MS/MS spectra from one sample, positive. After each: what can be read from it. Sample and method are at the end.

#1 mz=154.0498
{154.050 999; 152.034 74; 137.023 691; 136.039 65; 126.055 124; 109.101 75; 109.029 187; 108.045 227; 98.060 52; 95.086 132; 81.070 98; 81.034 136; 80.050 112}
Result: Likely formula C7H7NO3 ([M+H]+, ion C7H8NO3+). Retention 618 s.
Assigned peaks: 80.050 C5H6N+ (loss of C2H2O3) | 81.034 C5H5O+ (loss of C2H3NO2) | 98.060 C5H8NO+ (loss of C2O2) | 108.045 C6H6NO+ (loss of CH2O2) | 109.029 C6H5O2+ (loss of CH3NO) | 126.055 C6H8NO2+ (loss of CO) | 136.039 C7H6NO2+ (loss of H2O) | 137.023 C7H5O3+ (loss of NH3) | 154.050 precursor

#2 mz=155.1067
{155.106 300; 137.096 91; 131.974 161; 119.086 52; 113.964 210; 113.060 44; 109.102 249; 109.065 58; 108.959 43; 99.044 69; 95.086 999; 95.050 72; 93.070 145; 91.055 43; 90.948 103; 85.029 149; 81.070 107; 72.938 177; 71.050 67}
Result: Ion formula C9H15O2+; adduct and structure open. Retention 607 s.
Assigned peaks: 71.050 C4H7O+ (loss of C5H8O) | 81.070 C6H9+ (loss of C3H6O2) | 85.029 C4H5O2+ (loss of C5H10) | 91.055 C7H7+ (loss of C2H8O2) | 93.070 C7H9+ (loss of C2H6O2) | 95.050 C6H7O+ (loss of C3H8O) | 95.086 C7H11+ (loss of C2H4O2) | 99.044 C5H7O2+ (loss of C4H8) | 109.065 C7H9O+ (loss of C2H6O) | 109.102 C8H13+ (loss of CH2O2) | 113.060 C6H9O2+ (loss of C3H6) | 119.086 C9H11+ (loss of 2 H2O) | 137.096 C9H13O+ (loss of H2O) | 155.106 precursor

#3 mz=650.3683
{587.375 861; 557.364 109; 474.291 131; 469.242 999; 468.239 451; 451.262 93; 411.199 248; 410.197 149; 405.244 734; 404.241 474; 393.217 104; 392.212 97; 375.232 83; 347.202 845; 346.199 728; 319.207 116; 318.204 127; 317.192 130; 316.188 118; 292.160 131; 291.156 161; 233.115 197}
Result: Unknown. Retention 608 s.

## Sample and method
Source: Streptomyces scabies
Acquired on: Q Exactive
Medium: OBA
Extract: methanol
Genotype: wild type
Title: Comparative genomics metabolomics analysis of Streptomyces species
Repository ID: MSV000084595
